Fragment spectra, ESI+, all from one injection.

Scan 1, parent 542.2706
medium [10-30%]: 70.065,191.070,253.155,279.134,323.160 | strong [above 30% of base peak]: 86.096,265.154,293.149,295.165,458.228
Ion C25H40N3O10+, likely [M+H]+ of C25H39N3O10; structure open. Eluted at 2.2 min.
Peaks:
- 458.228: C24H32N3O6+ (CH8O4 lost)
- 323.160: C16H23N2O5+
- 295.165: C15H23N2O4+
- 293.149: C15H21N2O4+
- 279.134: C14H19N2O4+
- 265.154: C14H21N2O3+
- 253.155: C13H21N2O3+
- 191.070: C11H11O3+
- 86.096: C5H12N+
- 70.065: C4H8N+
Possible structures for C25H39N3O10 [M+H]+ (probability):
- 0.16 CC(C)CC(NC(=O)C(NCC(=O)C(O)C(O)C(O)CO)C(C)O)C(=O)NC(Cc1ccccc1)C(=O)O (in silico)
- 0.03 CCC(C)C(NC(=O)C(NCC(=O)C(O)C(O)C(O)CO)C(C)O)C(=O)NC(Cc1ccccc1)C(=O)O (in silico)
- 0.81 something else

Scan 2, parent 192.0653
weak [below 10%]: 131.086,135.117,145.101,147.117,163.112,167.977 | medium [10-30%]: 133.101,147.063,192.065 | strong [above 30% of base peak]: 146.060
Ion C10H10NO3+, likely [M+H]+ of C10H9NO3; structure open. Eluted at 2.2 min.
Peaks:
- 192.065: precursor
- 146.060: C9H8NO+ (CH2O2 lost)
Possible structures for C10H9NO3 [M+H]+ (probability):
- 0.43 5-hydroxyindole-3-acetic acid, O=C(O)Cc1c[nH]c2ccc(O)cc12
- 0.12 (2-oxo-2,3-dihydro-1H-indol-3-yl)acetic acid, O=C(O)CC1C(O)=Nc2ccccc21
- 0.45 something else

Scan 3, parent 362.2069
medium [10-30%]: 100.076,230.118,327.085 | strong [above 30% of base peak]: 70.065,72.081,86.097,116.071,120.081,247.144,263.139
Ion C19H28N3O4+, likely [M+H]+ of C19H27N3O4; structure open. Class: Carboxylic acids and derivatives. Eluted at 2.2 min.
Peaks:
- 263.139: C14H19N2O3+ (C5H9NO lost)
- 247.144: C14H19N2O2+ (C5H9NO2 lost)
- 230.118: C14H16NO2+ (C5H12N2O2 lost)
- 120.081: C8H10N+
- 116.071: C5H10NO2+
- 100.076: C5H10NO+
- 86.097: C5H12N+
- 72.081: C4H10N+
- 70.065: C4H8N+
Possible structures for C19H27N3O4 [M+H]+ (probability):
- 0.17 NCCCCC(=O)NC(Cc1ccccc1)C(=O)N1CCCC1C(=O)O (in silico)
- 0.04 Val-Phe-Pro, CC(C)C(N)C(=O)NC(Cc1ccccc1)C(=O)N1CCCC1C(=O)O
- 0.79 something else

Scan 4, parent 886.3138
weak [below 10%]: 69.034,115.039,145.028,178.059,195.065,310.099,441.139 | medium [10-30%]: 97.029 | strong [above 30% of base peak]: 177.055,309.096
Unknown. Eluted at 2.2 min.

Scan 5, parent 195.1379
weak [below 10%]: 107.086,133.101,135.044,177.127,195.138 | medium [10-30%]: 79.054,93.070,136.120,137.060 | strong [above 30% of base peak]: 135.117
Ion formula C12H19O2+; adduct and structure open. Eluted at 2.2 min.
Peaks:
- 195.138: precursor
- 177.127: C12H17O+ (H2O lost)
- 137.060: C8H9O2+ (C4H10 lost)
- 135.117: C10H15+ (C2H4O2 lost)
- 133.101: C10H13+ (C2H6O2 lost)
- 107.086: C8H11+ (C4H8O2 lost)
- 93.070: C7H9+ (C5H10O2 lost)
- 79.054: C6H7+ (C6H12O2 lost)

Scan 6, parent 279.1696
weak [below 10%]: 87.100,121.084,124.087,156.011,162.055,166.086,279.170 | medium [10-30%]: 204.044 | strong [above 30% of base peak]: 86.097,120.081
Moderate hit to H-Leu-Phe-OH, c1ccccc1CC(NC(=O)C(N)CC(C)C)C(=O)O; C15H22N2O3 as [M+H]+. The formula is firmer than the structure. The isomer H-Phe-Leu-OH (CC(C)CC(NC(=O)C(N)Cc1ccccc1)C(=O)O) fits about as well. Compound class: Organic acids and derivatives > Carboxylic acids and derivatives. Eluted at 2.2 min.
Peaks:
- 279.170: precursor
- 166.086: C9H12NO2+ (C6H11NO lost)
- 120.081: C8H10N+ (C7H13NO3 lost)
- 86.097: C5H12N+ (C10H11NO3 lost)

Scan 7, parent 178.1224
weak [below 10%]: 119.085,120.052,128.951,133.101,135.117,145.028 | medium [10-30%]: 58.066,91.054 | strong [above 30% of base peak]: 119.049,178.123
Ion formula C11H16NO+; adduct and structure open. Eluted at 2.2 min.
Peaks:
- 178.123: precursor
- 135.117: C10H15+ (HNCO lost)
- 133.101: C10H13+ (CH3NO lost)
- 119.085: C9H11+ (C2H5NO lost)
- 119.049: C8H7O+ (C3H9N lost)
- 91.054: C7H7+ (C4H9NO lost)
- 58.066: C3H8N+ (C8H8O lost)
Possible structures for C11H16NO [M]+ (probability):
- 0.08 (3-formylphenyl)methyl-trimethylazanium, C[N+](C)(C)Cc1cccc(C=O)c1
- 0.05 (2-formylphenyl)methyl-trimethylazanium, C[N+](C)(C)Cc1ccccc1C=O
- 0.87 something else

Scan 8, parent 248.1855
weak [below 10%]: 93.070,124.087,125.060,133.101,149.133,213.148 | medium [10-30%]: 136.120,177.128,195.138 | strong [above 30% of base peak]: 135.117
Ion C12H26NO4+, likely [M+NH4]+ of C12H22O4; structure open. Eluted at 2.2 min.
Peaks:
- 213.148: C12H21O3+ (H2O + NH3 lost)
- 195.138: C12H19O2+ (2 H2O + NH3 lost)
- 177.128: C12H17O+ (H9NO3 lost)
- 149.133: C11H17+ (CH9NO4 lost)
- 135.117: C10H15+ (C2H11NO4 lost)
- 133.101: C10H13+ (C2H13NO4 lost)
- 93.070: C7H9+ (C5H17NO4 lost)

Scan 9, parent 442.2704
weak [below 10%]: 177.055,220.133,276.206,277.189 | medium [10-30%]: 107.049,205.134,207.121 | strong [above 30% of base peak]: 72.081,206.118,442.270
Ion C25H36N3O4+, likely [M+H]+ of C25H35N3O4; structure open. Class: Phenols. Eluted at 2.3 min.
Peaks:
- 442.270: precursor
- 276.206: C16H26N3O+ (C9H10O3 lost)
- 220.133: C13H18NO2+
- 206.118: C12H16NO2+
- 205.134: C12H17N2O+
- 177.055: C10H9O3+
- 107.049: C7H7O+
- 72.081: C4H10N+
Possible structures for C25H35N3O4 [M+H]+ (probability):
- 0.17 NCCCCN(CCCNC(=O)CCc1ccc(O)cc1)C(=O)CCc1ccc(O)cc1 (in silico)
- 0.03 O=C(CCc1ccc(O)cc1)NCCCCNCCCNC(=O)CCc1ccc(O)cc1 (in silico)
- 0.80 something else

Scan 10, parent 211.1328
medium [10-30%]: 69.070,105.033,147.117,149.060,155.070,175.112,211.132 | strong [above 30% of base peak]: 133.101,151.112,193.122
Jasmonic acid, C12H18O3, [M+H]+, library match (level 2). SMILES CCC=CCC1C(=O)CCC1CC(=O)O. Eluted at 2.3 min.
Peaks:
- 211.132: precursor
- 193.122: C12H17O2+ (H2O lost)
- 175.112: C12H15O+ (2 H2O lost)
- 155.070: C8H11O3+ from *CC1C(=O)CCC1CC(=O)O
- 151.112: C10H15O+ from *C1CCC(=O)C1CC=CCC
- 147.117: C11H15+ (CH2O2 + H2O lost)
- 133.101: C10H13+ (C2H6O3 lost)
- 69.070: C5H9+ from *CC=CCC

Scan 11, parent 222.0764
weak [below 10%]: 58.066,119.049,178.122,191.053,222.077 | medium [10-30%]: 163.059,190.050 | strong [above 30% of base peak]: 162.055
Ion C11H12NO4+, likely [M+H]+ of C11H11NO4; structure open. Eluted at 2.3 min.
Peaks:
- 222.077: precursor
- 190.050: C10H8NO3+ (CH4O lost)
- 162.055: C9H8NO2+ (C2H4O2 lost)
Possible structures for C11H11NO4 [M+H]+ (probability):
- 0.12 Methyl 5-hydroxyoxindole-3-acetate, COC(=O)CC1C(=O)Nc2ccc(O)cc21
- 0.88 something else

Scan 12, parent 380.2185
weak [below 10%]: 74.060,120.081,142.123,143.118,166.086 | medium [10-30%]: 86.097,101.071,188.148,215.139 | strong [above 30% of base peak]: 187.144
Ion C19H30N3O5+, likely [M+H]+ of C19H29N3O5; structure open. Class: Polypeptides. Eluted at 2.4 min.
Peaks:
- 215.139: C10H19N2O3+ (C9H11NO2 lost)
- 187.144: C9H19N2O2+ (C10H11NO3 lost)
- 166.086: C9H12NO2+
- 143.118: C7H15N2O+
- 142.123: C8H16NO+
- 120.081: C8H10N+
- 101.071: C4H9N2O+
- 86.097: C5H12N+
- 74.060: C3H8NO+
Possible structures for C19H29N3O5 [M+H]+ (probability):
- 0.44 Thr-Ile-Phe, CCC(C)C(NC(=O)C(N)C(C)O)C(=O)NC(Cc1ccccc1)C(=O)O
- 0.07 Thr-Leu-Phe, CC(C)CC(NC(=O)C(N)C(C)O)C(=O)NC(Cc1ccccc1)C(=O)O
- 0.49 something else

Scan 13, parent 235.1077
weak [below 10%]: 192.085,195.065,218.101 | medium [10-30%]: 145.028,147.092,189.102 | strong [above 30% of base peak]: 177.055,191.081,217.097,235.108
Ion formula C12H15N2O3+; adduct and structure open. Eluted at 2.4 min.
Peaks:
- 235.108: precursor
- 217.097: C12H13N2O2+ (H2O lost)
- 191.081: C10H11N2O2+ (C2H4O lost)
- 189.102: C11H13N2O+ (CH2O2 lost)
- 177.055: C10H9O3+ (C2H6N2 lost)
- 147.092: C9H11N2+ (C3H4O3 lost)
- 145.028: C9H5O2+ (C3H10N2O lost)

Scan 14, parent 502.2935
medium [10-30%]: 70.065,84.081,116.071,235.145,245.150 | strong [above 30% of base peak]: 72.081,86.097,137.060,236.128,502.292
Ion C27H40N3O6+, likely [M+H]+ of C27H39N3O6; structure open. Class: Phenols. Eluted at 2.4 min.
Peaks:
- 502.292: precursor
- 245.150: C11H21N2O4+
- 236.128: C13H18NO3+
- 235.145: C13H19N2O2+
- 137.060: C8H9O2+
- 116.071: C5H10NO2+
- 86.097: C5H12N+
- 84.081: C5H10N+
- 72.081: C4H10N+
- 70.065: C4H8N+
Possible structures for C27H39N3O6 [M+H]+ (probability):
- 0.06 COc1cc(CCC(=O)NCCCCNCCCNC(=O)CCc2ccc(O)c(OC)c2)ccc1O (in silico)
- 0.05 COc1cc(CCC(=O)NCCCN(CCCCN)C(=O)CCc2ccc(O)c(OC)c2)ccc1O (in silico)
- 0.89 something else

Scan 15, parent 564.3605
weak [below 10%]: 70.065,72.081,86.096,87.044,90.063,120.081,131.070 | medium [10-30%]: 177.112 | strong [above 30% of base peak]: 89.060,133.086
Ion formula C24H54NO13+; adduct and structure open. Class: Organooxygen compounds. Eluted at 2.5 min.
Peaks:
- 177.112: C8H17O4+
- 133.086: C6H13O3+
- 89.060: C4H9O2+
- 87.044: C4H7O2+

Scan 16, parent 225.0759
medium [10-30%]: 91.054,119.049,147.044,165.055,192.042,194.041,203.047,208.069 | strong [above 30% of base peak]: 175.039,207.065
[M+H]+ of C11H12O5. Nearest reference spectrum Sinapic acid, COc1cc(C=CC(=O)O)cc(OC)c1O; the fit is partial, so an isomer is as likely. Eluted at 2.5 min.
Peaks:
- 207.065: C11H11O4+ (H2O lost)
- 192.042: C10H8O4+•
- 175.039: C10H7O3+ (CH6O2 lost)
- 165.055: C9H9O3+ (C2H4O2 lost)
- 147.044: C9H7O2+ (C2H6O3 lost)
- 119.049: C8H7O+ (C3H6O4 lost)
- 91.054: C7H7+ (C4H6O5 lost)

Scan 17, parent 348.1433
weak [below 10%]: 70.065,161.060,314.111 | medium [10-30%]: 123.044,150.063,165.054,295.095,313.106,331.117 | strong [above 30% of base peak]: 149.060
Ion C18H22NO6+, likely [M+NH4]+ of C18H18O6; structure open. Class: Furanoid lignans. Eluted at 2.5 min.
Peaks:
- 331.117: C18H19O6+ (NH3 lost)
- 313.106: C18H17O5+ (H2O + NH3 lost)
- 295.095: C18H15O4+ (2 H2O + NH3 lost)
- 165.054: C9H9O3+ (C9H13NO3 lost)
- 161.060: C10H9O2+ (C8H13NO4 lost)
- 149.060: C9H9O2+ (C9H13NO4 lost)
- 123.044: C7H7O2+

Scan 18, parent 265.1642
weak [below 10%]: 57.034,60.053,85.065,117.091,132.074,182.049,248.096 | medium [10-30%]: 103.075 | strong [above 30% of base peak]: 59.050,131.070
Ion C12H25O6+, likely [M+H]+ of C12H24O6; structure open. Eluted at 2.5 min.
Peaks:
- 131.070: C6H11O3+ (C6H14O3 lost)
- 117.091: C6H13O2+ (C6H12O4 lost)
- 103.075: C5H11O2+ (C7H14O4 lost)
- 59.050: C3H7O+
Possible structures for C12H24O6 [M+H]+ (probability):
- 0.16 CC(O)COC(C)COC(C)COC(C)C(=O)O (in silico)
- 0.11 2-[2-(2-hydroxypropoxy)propoxy]propyl 2-hydroxypropanoate, CC(O)COC(C)COC(C)COC(=O)C(C)O
- 0.03 CC(CO)OCC(C)OCC(C)OCC(O)C=O
- 0.70 something else

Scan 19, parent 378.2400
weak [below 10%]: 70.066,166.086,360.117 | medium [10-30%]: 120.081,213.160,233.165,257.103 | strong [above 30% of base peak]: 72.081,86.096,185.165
Ion C20H32N3O4+, likely [M+H]+ of C20H31N3O4; structure open. Class: Polypeptides. Eluted at 2.5 min.
Peaks:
- 233.165: C14H21N2O+ (C6H11NO3 lost)
- 213.160: C11H21N2O2+ (C9H11NO2 lost)
- 185.165: C10H21N2O+ (C10H11NO3 lost)
- 166.086: C9H12NO2+
- 120.081: C8H10N+
- 86.096: C5H12N+
- 72.081: C4H10N+
- 70.066: C4H8N+
Possible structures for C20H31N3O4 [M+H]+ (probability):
- 0.44 Ile-Val-Phe, CCC(C)C(N)C(=O)NC(C(=O)NC(Cc1ccccc1)C(=O)O)C(C)C
- 0.04 Leu-Val-Phe, CC(C)CC(N)C(=O)NC(C(=O)NC(Cc1ccccc1)C(=O)O)C(C)C
- 0.03 Val-Ile-Phe, CCC(C)C(NC(=O)C(N)C(C)C)C(=O)NC(Cc1ccccc1)C(=O)O
- 0.49 something else

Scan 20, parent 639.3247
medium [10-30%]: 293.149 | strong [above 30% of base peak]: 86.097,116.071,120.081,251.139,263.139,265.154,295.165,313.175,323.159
Ion C30H47N4O11+, likely [M+H]+ of C30H46N4O11; structure open. Class: Carboxylic acids and derivatives. Eluted at 2.6 min.
Peaks:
- 323.159: C16H23N2O5+
- 313.175: C15H25N2O5+
- 295.165: C15H23N2O4+
- 293.149: C15H21N2O4+
- 265.154: C14H21N2O3+
- 263.139: C14H19N2O3+
- 251.139: C13H19N2O3+
- 120.081: C8H10N+
- 116.071: C5H10NO2+
- 86.097: C5H12N+
Possible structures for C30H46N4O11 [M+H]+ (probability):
- 0.07 CC(C)CC(NC(=O)C(NCC(=O)C(O)C(O)C(O)CO)C(C)O)C(=O)NC(Cc1ccccc1)C(=O)N1CCCC1C(=O)O (in silico)
- 0.07 CCC(C)C(NC(=O)C(NCC(=O)C(O)C(O)C(O)CO)C(C)O)C(=O)NC(Cc1ccccc1)C(=O)N1CCCC1C(=O)O (in silico)
- 0.86 something else

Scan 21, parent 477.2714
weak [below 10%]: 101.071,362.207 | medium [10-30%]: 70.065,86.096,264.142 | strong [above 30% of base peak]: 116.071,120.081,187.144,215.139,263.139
Ion C24H37N4O6+, likely [M+H]+ of C24H36N4O6; structure open. Class: Polypeptides. Eluted at 2.6 min.
Peaks:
- 362.207: C19H28N3O4+ (C5H9NO2 lost)
- 263.139: C14H19N2O3+
- 215.139: C10H19N2O3+
- 187.144: C9H19N2O2+
- 120.081: C8H10N+
- 116.071: C5H10NO2+
- 101.071: C4H9N2O+
- 86.096: C5H12N+
- 70.065: C4H8N+
Possible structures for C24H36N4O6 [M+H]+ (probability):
- 0.19 CCC(C)C(NC(=O)C(N)C(C)O)C(=O)NC(Cc1ccccc1)C(=O)N1CCCC1C(=O)O (in silico)
- 0.03 CC(C)CC(NC(=O)C(N)C(C)O)C(=O)NC(Cc1ccccc1)C(=O)N1CCCC1C(=O)O (in silico)
- 0.78 something else

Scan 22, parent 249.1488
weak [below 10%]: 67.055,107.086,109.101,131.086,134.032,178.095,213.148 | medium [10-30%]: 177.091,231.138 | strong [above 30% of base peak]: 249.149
Ion formula C15H21O3+; adduct and structure open. Eluted at 2.6 min.
Peaks:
- 249.149: precursor
- 231.138: C15H19O2+ (H2O lost)
- 177.091: C11H13O2+ (C4H8O lost)
- 131.086: C10H11+ (C5H10O3 lost)
- 109.101: C8H13+ (C7H8O3 lost)
- 107.086: C8H11+ (C7H10O3 lost)
- 67.055: C5H7+ (C10H14O3 lost)

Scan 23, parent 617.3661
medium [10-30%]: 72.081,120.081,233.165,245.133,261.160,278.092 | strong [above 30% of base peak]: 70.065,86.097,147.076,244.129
Ion formula C31H49N6O7+; adduct and structure open. Class: Polypeptides. Eluted at 2.7 min.
Peaks:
- 278.092: C16H12N3O2+
- 261.160: C15H21N2O2+
- 244.129: C10H18N3O4+
- 233.165: C14H21N2O+
- 147.076: C5H11N2O3+
- 120.081: C8H10N+
- 86.097: C5H12N+
- 72.081: C4H10N+
- 70.065: C4H8N+

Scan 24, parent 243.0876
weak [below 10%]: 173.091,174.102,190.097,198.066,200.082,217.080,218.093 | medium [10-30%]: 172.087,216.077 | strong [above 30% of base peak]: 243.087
Neutral formula C12H10N4O2 ([M+H]+); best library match lumichrome, SMILES Cc1cc2nc3nc(O)nc(O)c3nc2cc1C. Eluted at 2.7 min.
Peaks:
- 243.087: precursor
- 216.077: C11H10N3O2+ (HCN lost)
- 200.082: C11H10N3O+ (HNCO lost)
- 198.066: C11H8N3O+ (CH3NO lost)
- 172.087: C10H10N3+ (C2HNO2 lost)

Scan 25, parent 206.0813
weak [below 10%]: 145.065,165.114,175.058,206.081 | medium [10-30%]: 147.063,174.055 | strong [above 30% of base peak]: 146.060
Ion C11H12NO3+, likely [M+H]+ of C11H11NO3; structure open. Eluted at 2.7 min.
Peaks:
- 206.081: precursor
- 174.055: C10H8NO2+ (CH4O lost)
- 146.060: C9H8NO+ (C2H4O2 lost)
Possible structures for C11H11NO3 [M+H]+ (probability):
- 0.40 Methyl oxindole-3-acetate, COC(=O)CC1C(=O)Nc2ccccc21
- 0.60 something else

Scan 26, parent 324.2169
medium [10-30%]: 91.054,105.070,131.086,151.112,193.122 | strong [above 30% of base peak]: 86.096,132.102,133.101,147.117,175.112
JA-L-Ile, CCC=CCC1C(=O)CCC1CC(=O)NC(C(=O)O)C(C)CC or a close isomer (C18H29NO4, [M+H]+). Class: Carboxylic acids and derivatives. Eluted at 2.8 min.
Peaks:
- 193.122: C12H17O2+ (C6H13NO2 lost)
- 175.112: C12H15O+ (C6H15NO3 lost)
- 151.112: C10H15O+ (C8H15NO3 lost)
- 147.117: C11H15+ (C7H15NO4 lost)
- 133.101: C10H13+ (C8H17NO4 lost)
- 132.102: C6H14NO2+ (C12H16O2 lost)
- 131.086: C10H11+ (C8H19NO4 lost)
- 105.070: C8H9+
- 91.054: C7H7+
- 86.096: C5H12N+
Possible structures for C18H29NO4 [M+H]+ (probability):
- 0.92 JA-L-Ile, CCC=CCC1C(=O)CCC1CC(=O)NC(C(=O)O)C(C)CC
- 0.03 CCC=CCC1C(=O)CCC1CC(=O)NC(CC(C)C)C(=O)O
- 0.05 something else

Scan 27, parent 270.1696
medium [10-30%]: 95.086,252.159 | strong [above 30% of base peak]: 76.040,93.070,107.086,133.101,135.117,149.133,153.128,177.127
Ion C14H24NO4+, likely [M+H]+ of C14H23NO4; structure open. Class: Carboxylic acids and derivatives. Eluted at 2.8 min.
Peaks:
- 252.159: C14H22NO3+ (H2O lost)
- 177.127: C12H17O+ (C2H7NO3 lost)
- 153.128: C10H17O+ (C4H7NO3 lost)
- 149.133: C11H17+ (C3H7NO4 lost)
- 135.117: C10H15+ (C4H9NO4 lost)
- 133.101: C10H13+ (C4H11NO4 lost)
- 107.086: C8H11+ (C6H13NO4 lost)
- 95.086: C7H11+ (C7H13NO4 lost)
- 93.070: C7H9+ (C7H15NO4 lost)
- 76.040: C2H6NO2+ (C12H18O2 lost)
Possible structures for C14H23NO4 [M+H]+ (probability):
- 0.12 CCCCCC1C(=O)CCC1CC(=O)NCC(=O)O (in silico)
- 0.88 something else

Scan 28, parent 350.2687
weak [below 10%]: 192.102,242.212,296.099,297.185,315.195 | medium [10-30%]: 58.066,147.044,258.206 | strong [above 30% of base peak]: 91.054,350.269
Ion formula C21H36NO3+; adduct and structure open. Eluted at 2.8 min.
Peaks:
- 350.269: precursor
- 258.206: C14H28NO3+ (C7H8 lost)
- 242.212: C14H28NO2+ (C7H8O lost)
- 192.102: C11H14NO2+ (C10H22O lost)
- 147.044: C9H7O2+
- 91.054: C7H7+
- 58.066: C3H8N+

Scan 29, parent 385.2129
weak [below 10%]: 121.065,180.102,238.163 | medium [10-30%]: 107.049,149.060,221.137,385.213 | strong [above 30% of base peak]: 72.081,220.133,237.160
Ion formula C22H29N2O4+; adduct and structure open. Eluted at 2.8 min.
Peaks:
- 385.213: precursor
- 237.160: C13H21N2O2+ (C9H8O2 lost)
- 220.133: C13H18NO2+ (C9H11NO2 lost)
- 180.102: C10H14NO2+
- 149.060: C9H9O2+
- 121.065: C8H9O+
- 107.049: C7H7O+
- 72.081: C4H10N+

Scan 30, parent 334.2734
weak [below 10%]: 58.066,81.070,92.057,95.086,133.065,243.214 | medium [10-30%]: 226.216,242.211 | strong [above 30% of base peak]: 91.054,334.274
Ion C21H36NO2+, likely [M]+ of C21H36NO2; structure open. Eluted at 2.8 min.
Peaks:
- 334.274: precursor
- 242.211: C14H28NO2+ (C7H8 lost)
- 226.216: C14H28NO+ (C7H8O lost)
- 133.065: C9H9O+
- 95.086: C7H11+
- 91.054: C7H7+
- 81.070: C6H9+
- 58.066: C3H8N+
Possible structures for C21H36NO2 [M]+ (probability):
- 0.22 C[N+](C)(CCCCCCCCCCCC(=O)O)Cc1ccccc1 (in silico)
- 0.78 something else

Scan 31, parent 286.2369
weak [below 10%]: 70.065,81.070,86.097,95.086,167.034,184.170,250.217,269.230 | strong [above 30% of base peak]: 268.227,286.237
Ion C16H32NO3+, likely [M+H]+ of C16H31NO3; structure open. Eluted at 2.8 min.
Peaks:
- 286.237: precursor
- 268.227: C16H30NO2+ (H2O lost)
- 250.217: C16H28NO+ (2 H2O lost)
- 95.086: C7H11+ (C9H21NO3 lost)
- 81.070: C6H9+
- 70.065: C4H8N+
Possible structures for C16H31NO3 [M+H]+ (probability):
- 0.13 CC1NC(CCCCCCCCCC(=O)O)CCC1O (in silico)
- 0.87 something else

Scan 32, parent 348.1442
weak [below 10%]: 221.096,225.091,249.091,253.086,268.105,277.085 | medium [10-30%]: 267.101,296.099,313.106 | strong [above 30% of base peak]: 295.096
Ion C18H22NO6+, likely [M+NH4]+ of C18H18O6; structure open. Eluted at 2.9 min.
Peaks:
- 313.106: C18H17O5+ (H2O + NH3 lost)
- 295.096: C18H15O4+ (2 H2O + NH3 lost)
- 267.101: C17H15O3+ (CH7NO3 lost)
- 249.091: C17H13O2+ (CH9NO4 lost)
- 221.096: C16H13O+ (C2H9NO5 lost)

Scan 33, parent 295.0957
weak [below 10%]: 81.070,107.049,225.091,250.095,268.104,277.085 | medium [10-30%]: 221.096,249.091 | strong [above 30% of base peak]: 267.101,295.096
Ion formula C18H15O4+; adduct and structure open. Eluted at 2.9 min.
Peaks:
- 295.096: precursor
- 277.085: C18H13O3+ (H2O lost)
- 267.101: C17H15O3+ (CO lost)
- 249.091: C17H13O2+ (CH2O2 lost)
- 225.091: C15H13O2+ (C3H2O2 lost)
- 221.096: C16H13O+ (C2H2O3 lost)
- 107.049: C7H7O+ (C11H8O3 lost)
- 81.070: C6H9+

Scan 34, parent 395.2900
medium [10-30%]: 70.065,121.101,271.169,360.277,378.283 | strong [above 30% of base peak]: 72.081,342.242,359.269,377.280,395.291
Ion C22H39N2O4+, likely [M+H]+ of C22H38N2O4; structure open. Eluted at 2.9 min.
Peaks:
- 395.291: precursor
- 377.280: C22H37N2O3+ (H2O lost)
- 360.277: C22H36N2O2+•
- 359.269: C22H35N2O2+ (2 H2O lost)
- 342.242: C22H32NO2+ (2 H2O + NH3 lost)
- 121.101: C9H13+
- 72.081: C4H10N+
- 70.065: C4H8N+

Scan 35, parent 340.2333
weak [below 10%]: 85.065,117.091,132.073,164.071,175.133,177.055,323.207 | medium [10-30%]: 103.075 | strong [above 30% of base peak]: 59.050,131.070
Ion C15H34NO7+, likely [M+NH4]+ of C15H30O7; structure open. Class: Organooxygen compounds. Eluted at 2.9 min.
Peaks:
- 323.207: C15H31O7+ (NH3 lost)
- 131.070: C6H11O3+
- 117.091: C6H13O2+
- 103.075: C5H11O2+
- 59.050: C3H7O+
Possible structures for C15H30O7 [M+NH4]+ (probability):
- 0.17 CC(O)COC(C)COC(C)COC(C)COC(C)C(=O)O (in silico)
- 0.83 something else

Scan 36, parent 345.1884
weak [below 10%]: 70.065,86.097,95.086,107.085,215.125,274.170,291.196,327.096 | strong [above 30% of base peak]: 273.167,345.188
Ion C15H30NaO7+, likely [M+Na]+ of C15H30O7; structure open. Eluted at 2.9 min.
Peaks:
- 345.188: precursor
- 273.167: C12H26NaO5+ (C3H4O2 lost)
Possible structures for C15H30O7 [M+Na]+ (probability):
- 0.22 CC(O)COC(C)COC(C)COC(C)COCCC(=O)O
- 0.12 CC(O)COC(C)COC(C)COC(C)COC(C)C(=O)O (in silico)
- 0.07 CCCCOCCOCCOCCOCCOCCC(=O)O
- 0.59 something else

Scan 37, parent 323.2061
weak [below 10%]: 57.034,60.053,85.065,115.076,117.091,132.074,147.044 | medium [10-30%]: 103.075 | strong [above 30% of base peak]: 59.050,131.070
Level 3: related to the [M+H]+ ion of PPG (5), CC(O)COC(C)COC(C)COC(C)COC(C)CO, with +O -H2 (+13.9793 Da). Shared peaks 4, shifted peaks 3. Likely C15H30O7, observed as [M+H]+. Reads as CH2 oxidized to a carbonyl. Treat the relationship as a lead only. Eluted at 2.9 min.
Peaks:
- 131.070: C6H11O3+ (C9H20O4 lost)
- 117.091: C6H13O2+
- 115.076: C6H11O2+
- 59.050: C3H7O+
- 57.034: C3H5O+

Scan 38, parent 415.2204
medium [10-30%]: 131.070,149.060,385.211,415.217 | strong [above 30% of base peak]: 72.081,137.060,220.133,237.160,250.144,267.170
Ion C23H31N2O5+, likely [M+H]+ of C23H30N2O5; structure open. Class: Phenols. Eluted at 3.0 min.
Peaks:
- 385.211: C22H29N2O4+ (CH2O lost)
- 267.170: C14H23N2O3+ (C9H8O2 lost)
- 250.144: C14H20NO3+ (C9H11NO2 lost)
- 237.160: C13H21N2O2+ (C10H10O3 lost)
- 220.133: C13H18NO2+ (C10H13NO3 lost)
- 149.060: C9H9O2+
- 137.060: C8H9O2+
- 131.070: C6H11O3+
- 72.081: C4H10N+
Possible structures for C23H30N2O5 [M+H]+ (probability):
- 0.21 COc1cc(CCC(=O)NCCCCNC(=O)CCc2ccc(O)cc2)ccc1O (in silico)
- 0.79 something else

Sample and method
Organism: Mus musculus
MS platform: Q Exactive
Strain: C57BL/6N
Material: feces
Method: C18 UHPLC, Q Exactive, positive mode
Data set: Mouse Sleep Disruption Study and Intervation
Tags: Sleep Disruption
Accession: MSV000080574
